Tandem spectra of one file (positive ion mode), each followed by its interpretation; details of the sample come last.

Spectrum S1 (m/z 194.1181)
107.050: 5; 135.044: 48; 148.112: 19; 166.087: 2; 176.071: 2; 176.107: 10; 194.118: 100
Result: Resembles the [M+H]+ spectrum of a known compound (O=C(O)C(NCC(O)CO)c1ccccc1, m/z 226.1074); the precursor differs by -O2. 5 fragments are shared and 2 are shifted. Formula C11H15NO2, [M+H]+. Treat the relationship as a lead only. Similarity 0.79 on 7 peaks. tR 100 s.
Annotated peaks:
  107.050: C7H7O+ (loss of C4H9NO)
  135.044: C8H7O2+ (loss of C3H9N)
  148.112: C10H14N+ (loss of CH2O2)
  176.107: C11H14NO+ (loss of H2O)
  194.118: C11H16NO2+ precursor

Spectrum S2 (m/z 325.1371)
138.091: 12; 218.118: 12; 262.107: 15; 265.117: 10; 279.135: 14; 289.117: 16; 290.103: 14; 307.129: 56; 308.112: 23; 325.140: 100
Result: Composition C15H21N2O6+; not identified further. tR 152 s.
Annotated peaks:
  138.091: C8H12NO+
  218.118: C13H16NO2+
  262.107: C14H16NO4+ (loss of CH5NO2)
  279.135: C14H19N2O4+ (loss of CH2O2)
  290.103: C15H16NO5+ (loss of H2O + NH3)
  307.129: C15H19N2O5+ (loss of H2O)
  308.112: C15H18NO6+ (loss of NH3)
  325.140: C15H21N2O6+ precursor

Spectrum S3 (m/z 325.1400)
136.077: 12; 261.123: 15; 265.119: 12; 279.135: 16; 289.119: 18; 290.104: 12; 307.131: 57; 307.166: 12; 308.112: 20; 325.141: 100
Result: Composition C15H21N2O6+; not identified further. tR 151 s.
Annotated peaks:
  136.077: C8H10NO+
  261.123: C14H17N2O3+ (loss of CH2O2 + H2O)
  265.119: C13H17N2O4+ (loss of C2H4O2)
  279.135: C14H19N2O4+ (loss of CH2O2)
  289.119: C15H17N2O4+ (loss of 2 H2O)
  290.104: C15H16NO5+ (loss of H2O + NH3)
  307.131: C15H19N2O5+ (loss of H2O)
  308.112: C15H18NO6+ (loss of NH3)
  325.141: C15H21N2O6+ precursor

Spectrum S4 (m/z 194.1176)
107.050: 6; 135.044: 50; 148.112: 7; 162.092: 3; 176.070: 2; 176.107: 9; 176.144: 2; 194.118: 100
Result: Ion C11H16NO2+, likely [M+H]+ of C11H15NO2; structure open. tR 105 s.
Candidates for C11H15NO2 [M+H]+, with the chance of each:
  2-phenyl-2-(propylamino)acetic acid, CCCNC(C(=O)O)c1ccccc1: 0.14
  2-phenyl-2-(trimethylazaniumyl)acetate, C[N+](C)(C)C(C(=O)[O-])c1ccccc1: 0.07
  something else: 0.79
Annotated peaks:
  107.050: C7H7O+ (loss of C4H9NO)
  135.044: C8H7O2+ (loss of C3H9N)
  148.112: C10H14N+ (loss of CH2O2)
  162.092: C10H12NO+ (loss of CH4O)
  176.107: C11H14NO+ (loss of H2O)
  194.118: C11H16NO2+ precursor

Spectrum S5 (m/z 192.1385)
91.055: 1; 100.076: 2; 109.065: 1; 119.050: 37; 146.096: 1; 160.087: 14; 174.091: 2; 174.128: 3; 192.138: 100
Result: Composition C12H18NO+; not identified further. Likely class: Benzene and substituted derivatives. tR 57 s.
Annotated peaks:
  100.076: C5H10NO+ (loss of C7H8)
  119.050: C8H7O+ (loss of C4H11N)
  174.128: C12H16N+ (loss of H2O)
  192.138: C12H18NO+ precursor

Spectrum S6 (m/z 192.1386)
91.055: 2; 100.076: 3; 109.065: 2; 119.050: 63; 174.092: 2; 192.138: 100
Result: Composition C12H18NO+; not identified further. Likely class: Benzene and substituted derivatives. tR 72 s.
Annotated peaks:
  100.076: C5H10NO+ (loss of C7H8)
  119.050: C8H7O+ (loss of C4H11N)
  192.138: C12H18NO+ precursor

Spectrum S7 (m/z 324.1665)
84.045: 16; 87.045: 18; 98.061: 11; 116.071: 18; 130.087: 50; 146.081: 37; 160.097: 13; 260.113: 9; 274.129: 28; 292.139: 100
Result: Ion C13H26NO8+, likely [M+H]+ of C13H25NO8; structure open. Likely class: Organooxygen compounds. tR 48 s.
Annotated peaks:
  84.045: C4H6NO+
  87.045: C4H7O2+
  98.061: C5H8NO+
  116.071: C5H10NO2+
  130.087: C6H12NO2+
  146.081: C6H12NO3+
  160.097: C7H14NO3+
  260.113: C11H18NO6+ (loss of C2H8O2)
  274.129: C12H20NO6+ (loss of CH6O2)
  292.139: C12H22NO7+ (loss of CH4O)

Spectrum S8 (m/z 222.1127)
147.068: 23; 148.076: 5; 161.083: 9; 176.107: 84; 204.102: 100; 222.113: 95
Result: Ion C12H16NO3+, likely [M+H]+ of C12H15NO3; structure open. tR 119 s.
Annotated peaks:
  147.068: C9H9NO+•
  148.076: C9H10NO+ (loss of C3H6O2)
  176.107: C11H14NO+ (loss of CH2O2)
  204.102: C12H14NO2+ (loss of H2O)
  222.113: C12H16NO3+ precursor

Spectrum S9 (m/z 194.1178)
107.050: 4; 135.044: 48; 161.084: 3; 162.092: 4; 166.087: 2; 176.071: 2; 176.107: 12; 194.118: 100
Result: Ion C11H16NO2+, likely [M+H]+ of C11H15NO2; structure open. tR 121 s.
Candidates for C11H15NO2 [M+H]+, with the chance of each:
  2-phenyl-2-(propylamino)acetic acid, CCCNC(C(=O)O)c1ccccc1: 0.14
  2-phenyl-2-(trimethylazaniumyl)acetate, C[N+](C)(C)C(C(=O)[O-])c1ccccc1: 0.07
  something else: 0.79
Annotated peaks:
  107.050: C7H7O+ (loss of C4H9NO)
  135.044: C8H7O2+ (loss of C3H9N)
  162.092: C10H12NO+ (loss of CH4O)
  166.087: C9H12NO2+ (loss of C2H4)
  176.107: C11H14NO+ (loss of H2O)
  194.118: C11H16NO2+ precursor

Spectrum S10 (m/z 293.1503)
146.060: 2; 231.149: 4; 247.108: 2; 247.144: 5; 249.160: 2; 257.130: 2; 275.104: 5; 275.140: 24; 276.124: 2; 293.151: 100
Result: Composition C15H21N2O4+; not identified further. tR 150 s.
Annotated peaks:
  146.060: C9H8NO+
  231.149: C14H19N2O+ (loss of CH2O3)
  247.108: C13H15N2O3+ (loss of C2H6O)
  247.144: C14H19N2O2+ (loss of CH2O2)
  249.160: C14H21N2O2+ (loss of CO2)
  257.130: C15H17N2O2+ (loss of 2 H2O)
  275.140: C15H19N2O3+ (loss of H2O)
  276.124: C15H18NO4+ (loss of NH3)
  293.151: C15H21N2O4+ precursor

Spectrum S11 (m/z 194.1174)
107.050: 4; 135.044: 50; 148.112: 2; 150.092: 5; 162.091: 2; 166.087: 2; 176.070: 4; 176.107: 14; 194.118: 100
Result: Ion C11H16NO2+, likely [M+H]+ of C11H15NO2; structure open. tR 146 s.
Candidates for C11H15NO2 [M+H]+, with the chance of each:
  2-phenyl-2-(propylamino)acetic acid, CCCNC(C(=O)O)c1ccccc1: 0.14
  2-phenyl-2-(trimethylazaniumyl)acetate, C[N+](C)(C)C(C(=O)[O-])c1ccccc1: 0.07
  something else: 0.79
Annotated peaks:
  107.050: C7H7O+ (loss of C4H9NO)
  135.044: C8H7O2+ (loss of C3H9N)
  150.092: C9H12NO+ (loss of C2H4O)
  162.091: C10H12NO+ (loss of CH4O)
  166.087: C9H12NO2+ (loss of C2H4)
  176.107: C11H14NO+ (loss of H2O)
  194.118: C11H16NO2+ precursor

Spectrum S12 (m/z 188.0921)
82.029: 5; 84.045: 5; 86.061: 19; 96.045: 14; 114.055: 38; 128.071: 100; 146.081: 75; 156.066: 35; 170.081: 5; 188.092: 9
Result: Composition C8H14NO4+; not identified further. Likely class: Organooxygen compounds. tR 75 s.
Annotated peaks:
  82.029: C4H4NO+
  84.045: C4H6NO+
  86.061: C4H8NO+
  96.045: C5H6NO+ (loss of C3H8O3)
  114.055: C5H8NO2+ (loss of C3H6O2)
  128.071: C6H10NO2+ (loss of C2H4O2)
  146.081: C6H12NO3+ (loss of C2H2O)
  156.066: C7H10NO3+ (loss of CH4O)
  170.081: C8H12NO3+ (loss of H2O)
  188.092: C8H14NO4+ precursor

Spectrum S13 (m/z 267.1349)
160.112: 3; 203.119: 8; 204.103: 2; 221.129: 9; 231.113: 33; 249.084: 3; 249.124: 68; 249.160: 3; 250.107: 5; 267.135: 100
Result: Ion C13H19N2O4+, likely [M+H]+ of C13H18N2O4; structure open. tR 150 s.
Annotated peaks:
  160.112: C11H14N+
  203.119: C12H15N2O+ (loss of CH2O2 + H2O)
  221.129: C12H17N2O2+ (loss of CH2O2)
  231.113: C13H15N2O2+ (loss of 2 H2O)
  249.124: C13H17N2O3+ (loss of H2O)
  250.107: C13H16NO4+ (loss of NH3)
  267.135: C13H19N2O4+ precursor

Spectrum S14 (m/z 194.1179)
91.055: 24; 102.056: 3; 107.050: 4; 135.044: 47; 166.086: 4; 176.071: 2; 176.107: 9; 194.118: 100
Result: Composition C11H16NO2+; not identified further. tR 95 s.
Annotated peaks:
  91.055: C7H7+
  102.056: C4H8NO2+ (loss of C7H8)
  107.050: C7H7O+ (loss of C4H9NO)
  135.044: C8H7O2+ (loss of C3H9N)
  166.086: C9H12NO2+ (loss of C2H4)
  176.107: C11H14NO+ (loss of H2O)
  194.118: C11H16NO2+ precursor

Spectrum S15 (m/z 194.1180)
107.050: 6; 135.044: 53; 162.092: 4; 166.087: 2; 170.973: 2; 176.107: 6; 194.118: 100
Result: Ion C11H16NO2+, likely [M+H]+ of C11H15NO2; structure open. tR 111 s.
Candidates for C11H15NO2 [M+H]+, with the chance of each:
  2-phenyl-2-(propylamino)acetic acid, CCCNC(C(=O)O)c1ccccc1: 0.14
  2-phenyl-2-(trimethylazaniumyl)acetate, C[N+](C)(C)C(C(=O)[O-])c1ccccc1: 0.07
  something else: 0.79
Annotated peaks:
  107.050: C7H7O+ (loss of C4H9NO)
  135.044: C8H7O2+ (loss of C3H9N)
  162.092: C10H12NO+ (loss of CH4O)
  176.107: C11H14NO+ (loss of H2O)
  194.118: C11H16NO2+ precursor

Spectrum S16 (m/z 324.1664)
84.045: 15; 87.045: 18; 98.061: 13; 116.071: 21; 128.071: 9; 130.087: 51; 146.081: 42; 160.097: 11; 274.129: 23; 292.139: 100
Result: Ion C13H26NO8+, likely [M+H]+ of C13H25NO8; structure open. Likely class: Organooxygen compounds. tR 38 s.
Annotated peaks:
  84.045: C4H6NO+
  87.045: C4H7O2+
  98.061: C5H8NO+
  116.071: C5H10NO2+
  128.071: C6H10NO2+
  130.087: C6H12NO2+
  146.081: C6H12NO3+
  160.097: C7H14NO3+
  274.129: C12H20NO6+ (loss of CH6O2)
  292.139: C12H22NO7+ (loss of CH4O)

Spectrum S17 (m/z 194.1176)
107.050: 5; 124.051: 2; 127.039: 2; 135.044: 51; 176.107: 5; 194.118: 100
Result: Composition C11H16NO2+; not identified further. tR 54 s.
Annotated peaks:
  107.050: C7H7O+ (loss of C4H9NO)
  135.044: C8H7O2+ (loss of C3H9N)
  176.107: C11H14NO+ (loss of H2O)
  194.118: C11H16NO2+ precursor

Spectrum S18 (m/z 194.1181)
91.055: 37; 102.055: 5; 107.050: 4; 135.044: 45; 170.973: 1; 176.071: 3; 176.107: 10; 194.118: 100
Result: Composition C11H16NO2+; not identified further. tR 90 s.
Annotated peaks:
  91.055: C7H7+
  102.055: C4H8NO2+ (loss of C7H8)
  107.050: C7H7O+ (loss of C4H9NO)
  135.044: C8H7O2+ (loss of C3H9N)
  176.107: C11H14NO+ (loss of H2O)
  194.118: C11H16NO2+ precursor

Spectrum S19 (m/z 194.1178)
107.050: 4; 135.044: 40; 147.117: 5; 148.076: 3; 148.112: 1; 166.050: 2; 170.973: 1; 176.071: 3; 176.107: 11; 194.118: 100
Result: Ion C11H16NO2+, likely [M+H]+ of C11H15NO2; structure open. tR 70 s.
Candidates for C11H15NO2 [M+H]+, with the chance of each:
  2-phenyl-2-(propylamino)acetic acid, CCCNC(C(=O)O)c1ccccc1: 0.14
  2-phenyl-2-(trimethylazaniumyl)acetate, C[N+](C)(C)C(C(=O)[O-])c1ccccc1: 0.07
  something else: 0.79
Annotated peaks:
  107.050: C7H7O+ (loss of C4H9NO)
  135.044: C8H7O2+ (loss of C3H9N)
  148.076: C9H10NO+ (loss of C2H6O)
  176.107: C11H14NO+ (loss of H2O)
  194.118: C11H16NO2+ precursor

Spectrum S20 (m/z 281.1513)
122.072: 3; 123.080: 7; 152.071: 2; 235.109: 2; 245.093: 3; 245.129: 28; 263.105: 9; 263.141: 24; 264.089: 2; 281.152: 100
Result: Composition C14H21N2O4+; not identified further. tR 64 s.
Annotated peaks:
  122.072: C8H10O+•
  152.071: C8H10NO2+
  235.109: C12H15N2O3+ (loss of C2H6O)
  245.129: C14H17N2O2+ (loss of 2 H2O)
  263.141: C14H19N2O3+ (loss of H2O)
  281.152: C14H21N2O4+ precursor

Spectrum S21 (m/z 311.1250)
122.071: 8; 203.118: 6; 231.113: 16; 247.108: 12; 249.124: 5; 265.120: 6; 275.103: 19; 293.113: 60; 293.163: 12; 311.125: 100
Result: Ion C14H19N2O6+, likely [M+H]+ of C14H18N2O6; structure open. tR 56 s.
Candidates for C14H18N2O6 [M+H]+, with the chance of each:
  O=C(O)CCCNC1=CC(=O)C(NCCCC(=O)O)=CC1=O: 0.14
  O=C(O)CCCCNC=CC1=CC(C(=O)O)=NC(C(=O)O)C1 (in silico): 0.06
  something else: 0.80
Annotated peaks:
  203.118: C12H15N2O+
  231.113: C13H15N2O2+ (loss of CH4O4)
  247.108: C13H15N2O3+ (loss of CH2O2 + H2O)
  249.124: C13H17N2O3+ (loss of CH2O3)
  265.120: C13H17N2O4+ (loss of CH2O2)
  275.103: C14H15N2O4+ (loss of 2 H2O)
  293.113: C14H17N2O5+ (loss of H2O)
  311.125: C14H19N2O6+ precursor

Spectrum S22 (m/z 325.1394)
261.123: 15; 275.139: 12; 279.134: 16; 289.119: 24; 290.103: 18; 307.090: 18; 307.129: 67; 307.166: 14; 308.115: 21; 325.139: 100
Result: Composition C15H21N2O6+; not identified further. tR 144 s.
Annotated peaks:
  261.123: C14H17N2O3+ (loss of CH2O2 + H2O)
  279.134: C14H19N2O4+ (loss of CH2O2)
  289.119: C15H17N2O4+ (loss of 2 H2O)
  290.103: C15H16NO5+ (loss of H2O + NH3)
  307.129: C15H19N2O5+ (loss of H2O)
  308.115: C15H18NO6+ (loss of NH3)
  325.139: C15H21N2O6+ precursor

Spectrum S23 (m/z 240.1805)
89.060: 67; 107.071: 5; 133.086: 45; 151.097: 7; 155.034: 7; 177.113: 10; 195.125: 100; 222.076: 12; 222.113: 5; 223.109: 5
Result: Ion C10H26NO5+, likely [M+NH4]+ of C10H22O5; structure open. Likely class: Organooxygen compounds. tR 77 s.
Candidates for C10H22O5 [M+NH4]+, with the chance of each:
  3,6,9,12-Tetraoxatetradecan-1-ol, CCOCCOCCOCCOCCO: 0.43
  something else: 0.57
Annotated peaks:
  89.060: C4H9O2+
  107.071: C4H11O3+
  151.097: C6H15O4+ (loss of C4H11NO)
  177.113: C8H17O4+ (loss of C2H9NO)
  195.125: C8H19O5+ (loss of C2H7N)

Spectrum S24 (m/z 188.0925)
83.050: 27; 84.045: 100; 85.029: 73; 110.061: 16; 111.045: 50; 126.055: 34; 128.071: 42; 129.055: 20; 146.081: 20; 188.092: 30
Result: Composition C8H14NO4+; not identified further. Likely class: Organooxygen compounds. tR 55 s.
Annotated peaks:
  83.050: C5H7O+
  84.045: C4H6NO+
  85.029: C4H5O2+
  110.061: C6H8NO+ (loss of C2H6O3)
  111.045: C6H7O2+ (loss of C2H7NO2)
  126.055: C6H8NO2+ (loss of C2H6O2)
  128.071: C6H10NO2+ (loss of C2H4O2)
  129.055: C6H9O3+ (loss of C2H5NO)
  146.081: C6H12NO3+ (loss of C2H2O)
  188.092: C8H14NO4+ precursor

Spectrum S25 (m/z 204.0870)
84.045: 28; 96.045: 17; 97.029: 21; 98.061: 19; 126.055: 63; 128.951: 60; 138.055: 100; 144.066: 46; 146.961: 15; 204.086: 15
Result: Composition C8H14NO5+; not identified further. tR 41 s.
Annotated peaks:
  84.045: C4H6NO+
  96.045: C5H6NO+
  97.029: C5H5O2+
  98.061: C5H8NO+
  126.055: C6H8NO2+ (loss of C2H6O3)
  138.055: C7H8NO2+ (loss of CH6O3)
  144.066: C6H10NO3+ (loss of C2H4O2)
  204.086: C8H14NO5+ precursor

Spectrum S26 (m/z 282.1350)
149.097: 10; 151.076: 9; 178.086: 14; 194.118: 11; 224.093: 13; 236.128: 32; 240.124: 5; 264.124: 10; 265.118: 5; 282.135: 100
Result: Ion C14H20NO5+, likely [M+H]+ of C14H19NO5; structure open. tR 87 s.
Candidates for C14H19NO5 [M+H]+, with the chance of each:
  CC(=O)C=CC=C(C)C1CNC(C(=O)O)C1CC(=O)O (in silico): 0.22
  something else: 0.78
Annotated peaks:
  149.097: C10H13O+
  151.076: C9H11O2+
  178.086: C10H12NO2+
  194.118: C11H16NO2+ (loss of C3H4O3)
  224.093: C11H14NO4+ (loss of C3H6O)
  236.128: C13H18NO3+ (loss of CH2O2)
  240.124: C12H18NO4+ (loss of C2H2O)
  264.124: C14H18NO4+ (loss of H2O)
  282.135: C14H20NO5+ precursor

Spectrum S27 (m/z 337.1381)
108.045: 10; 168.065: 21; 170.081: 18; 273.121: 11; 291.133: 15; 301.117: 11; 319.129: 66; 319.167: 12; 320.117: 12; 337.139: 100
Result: Composition C16H21N2O6+; not identified further. tR 151 s.
Annotated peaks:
  108.045: C6H6NO+
  168.065: C8H10NO3+
  170.081: C8H12NO3+
  273.121: C12H19NO6+•
  291.133: C15H19N2O4+ (loss of CH2O2)
  319.129: C16H19N2O5+ (loss of H2O)
  337.139: C16H21N2O6+ precursor

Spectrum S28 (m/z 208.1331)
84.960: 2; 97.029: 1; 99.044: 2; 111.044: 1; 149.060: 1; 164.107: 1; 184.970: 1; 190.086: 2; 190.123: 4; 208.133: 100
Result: Composition C12H18NO2+; not identified further. tR 55 s.
Annotated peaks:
  97.029: C5H5O2+
  99.044: C5H7O2+
  111.044: C6H7O2+ (loss of C6H11N)
  149.060: C9H9O2+ (loss of C3H9N)
  164.107: C10H14NO+ (loss of C2H4O)
  190.123: C12H16NO+ (loss of H2O)
  208.133: C12H18NO2+ precursor

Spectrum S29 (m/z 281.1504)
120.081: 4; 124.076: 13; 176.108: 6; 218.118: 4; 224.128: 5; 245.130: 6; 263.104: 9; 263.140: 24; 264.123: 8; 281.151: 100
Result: Composition C14H21N2O4+; not identified further. tR 150 s.
Annotated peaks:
  120.081: C8H10N+
  124.076: C7H10NO+
  176.108: C11H14NO+
  218.118: C13H16NO2+ (loss of CH5NO2)
  224.128: C12H18NO3+ (loss of C2H3NO)
  245.130: C14H17N2O2+ (loss of 2 H2O)
  263.140: C14H19N2O3+ (loss of H2O)
  264.123: C14H18NO4+ (loss of NH3)
  281.151: C14H21N2O4+ precursor

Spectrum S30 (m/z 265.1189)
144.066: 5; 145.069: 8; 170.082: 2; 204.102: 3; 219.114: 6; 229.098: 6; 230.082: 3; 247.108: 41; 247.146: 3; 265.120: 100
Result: Composition C13H17N2O4+; not identified further. tR 65 s.
Annotated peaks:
  144.066: C6H10NO3+
  170.082: C8H12NO3+ (loss of C5H5NO)
  204.102: C12H14NO2+ (loss of CH3NO2)
  219.114: C12H15N2O2+ (loss of CH2O2)
  229.098: C13H13N2O2+ (loss of 2 H2O)
  230.082: C13H12NO3+ (loss of H2O + NH3)
  247.108: C13H15N2O3+ (loss of H2O)
  265.120: C13H17N2O4+ precursor

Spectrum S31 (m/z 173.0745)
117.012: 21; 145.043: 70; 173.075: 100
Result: Ion C7H13N2OS+, likely [M+H]+ of C7H12N2OS; structure open. tR 87 s.
Candidates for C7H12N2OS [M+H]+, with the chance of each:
  3-ethyl-2-ethylimino-1,3-thiazolidin-4-one, CCN=C1SCC(=O)N1CC: 0.13
  1,3-diethyl-2-sulfanylideneimidazolidin-4-one, CCN1CC(=O)N(CC)C1=S: 0.09
  something else: 0.78
Annotated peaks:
  117.012: C3H5N2OS+ (loss of C4H8)
  145.043: C5H9N2OS+ (loss of C2H4)
  173.075: C7H13N2OS+ precursor

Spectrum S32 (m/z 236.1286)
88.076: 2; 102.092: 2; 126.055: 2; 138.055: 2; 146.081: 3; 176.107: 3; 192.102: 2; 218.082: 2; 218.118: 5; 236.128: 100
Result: Ion C13H18NO3+, likely [M+H]+ of C13H17NO3; structure open. tR 55 s.
Candidates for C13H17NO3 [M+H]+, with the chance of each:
  Virosine B, O=C1C=C2CC3C(O)CC2(O1)C1CCCCN31: 0.28
  O=C1C=C2C(O)CC3CC2(O1)C1CCCCN31: 0.07
  O=C1C=C2CC3CC(O)C2(O1)C1CCCCN31: 0.04
  something else: 0.61
Annotated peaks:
  88.076: C4H10NO+
  102.092: C5H12NO+
  126.055: C6H8NO2+
  138.055: C7H8NO2+ (loss of C6H10O)
  146.081: C6H12NO3+ (loss of C7H6)
  176.107: C11H14NO+ (loss of C2H4O2)
  192.102: C11H14NO2+ (loss of C2H4O)
  218.118: C13H16NO2+ (loss of H2O)
  236.128: C13H18NO3+ precursor

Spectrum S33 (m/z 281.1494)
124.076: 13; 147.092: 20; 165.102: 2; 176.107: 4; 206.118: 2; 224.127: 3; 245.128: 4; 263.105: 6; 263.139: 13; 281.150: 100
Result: Ion formula probably C14H21N2O4+. tR 137 s.
Annotated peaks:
  124.076: C7H10NO+
  147.092: C9H11N2+
  165.102: C9H13N2O+
  176.107: C11H14NO+
  206.118: C12H16NO2+ (loss of C2H5NO2)
  245.128: C14H17N2O2+ (loss of 2 H2O)
  263.139: C14H19N2O3+ (loss of H2O)
  281.150: C14H21N2O4+ precursor

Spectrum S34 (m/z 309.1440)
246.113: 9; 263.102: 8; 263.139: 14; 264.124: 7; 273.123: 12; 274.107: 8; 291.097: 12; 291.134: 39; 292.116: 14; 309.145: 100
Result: Composition C15H21N2O5+; not identified further. tR 154 s.
Annotated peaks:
  246.113: C14H16NO3+ (loss of CH5NO2)
  263.102: C13H15N2O4+ (loss of C2H6O)
  263.139: C14H19N2O3+ (loss of CH2O2)
  264.124: C14H18NO4+ (loss of CH3NO)
  273.123: C15H17N2O3+ (loss of 2 H2O)
  274.107: C15H16NO4+ (loss of H2O + NH3)
  291.134: C15H19N2O4+ (loss of H2O)
  309.145: C15H21N2O5+ precursor

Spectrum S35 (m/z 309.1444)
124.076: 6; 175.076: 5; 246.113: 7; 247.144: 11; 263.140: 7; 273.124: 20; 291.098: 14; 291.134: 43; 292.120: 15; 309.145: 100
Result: Composition C15H21N2O5+; not identified further. tR 149 s.
Annotated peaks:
  124.076: C7H10NO+
  175.076: C11H11O2+
  246.113: C14H16NO3+ (loss of CH5NO2)
  247.144: C14H19N2O2+ (loss of CH2O3)
  263.140: C14H19N2O3+ (loss of CH2O2)
  273.124: C15H17N2O3+ (loss of 2 H2O)
  291.134: C15H19N2O4+ (loss of H2O)
  292.120: C15H18NO5+ (loss of NH3)
  309.145: C15H21N2O5+ precursor

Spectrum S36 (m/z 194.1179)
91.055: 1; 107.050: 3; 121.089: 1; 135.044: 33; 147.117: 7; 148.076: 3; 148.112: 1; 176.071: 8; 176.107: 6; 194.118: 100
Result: Ion C11H16NO2+, likely [M+H]+ of C11H15NO2; structure open. tR 63 s.
Candidates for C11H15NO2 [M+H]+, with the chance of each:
  2-phenyl-2-(propylamino)acetic acid, CCCNC(C(=O)O)c1ccccc1: 0.14
  2-phenyl-2-(trimethylazaniumyl)acetate, C[N+](C)(C)C(C(=O)[O-])c1ccccc1: 0.07
  something else: 0.79
Annotated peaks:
  107.050: C7H7O+ (loss of C4H9NO)
  135.044: C8H7O2+ (loss of C3H9N)
  148.076: C9H10NO+ (loss of C2H6O)
  148.112: C10H14N+ (loss of CH2O2)
  176.107: C11H14NO+ (loss of H2O)
  194.118: C11H16NO2+ precursor

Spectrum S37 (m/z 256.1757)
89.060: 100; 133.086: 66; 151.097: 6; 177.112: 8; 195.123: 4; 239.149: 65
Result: pentaethylene glycol, OCCOCCOCCOCCOCCO; C10H22O6, [M+NH4]+. No standard was run. Likely class: Organooxygen compounds. tR 134 s.
Candidates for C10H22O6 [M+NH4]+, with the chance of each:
  pentaethylene glycol, OCCOCCOCCOCCOCCO: 0.91
  something else: 0.09
Annotated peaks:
  89.060: C4H9O2+
  133.086: C6H13O3+
  151.097: C6H15O4+
  177.112: C8H17O4+ (loss of C2H9NO2)
  195.123: C8H19O5+ (loss of C2H7NO)
  239.149: C10H23O6+ (loss of NH3)

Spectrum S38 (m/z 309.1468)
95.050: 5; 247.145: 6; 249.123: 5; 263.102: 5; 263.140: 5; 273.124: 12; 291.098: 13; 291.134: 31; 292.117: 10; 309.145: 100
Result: Composition C15H21N2O5+; not identified further. tR 148 s.
Annotated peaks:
  95.050: C6H7O+
  247.145: C14H19N2O2+ (loss of CH2O3)
  249.123: C13H17N2O3+ (loss of C2H4O2)
  263.102: C13H15N2O4+ (loss of C2H6O)
  263.140: C14H19N2O3+ (loss of CH2O2)
  273.124: C15H17N2O3+ (loss of 2 H2O)
  291.134: C15H19N2O4+ (loss of H2O)
  309.145: C15H21N2O5+ precursor

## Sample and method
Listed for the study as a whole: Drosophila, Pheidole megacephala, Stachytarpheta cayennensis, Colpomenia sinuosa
Instrument: Q Exactive
Material: seawater dissolved organic matter
Extract: methanol (100%)
Method: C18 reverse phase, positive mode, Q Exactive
Latitude and longitude as deposited: 21.64 N, 158.07 W
Project: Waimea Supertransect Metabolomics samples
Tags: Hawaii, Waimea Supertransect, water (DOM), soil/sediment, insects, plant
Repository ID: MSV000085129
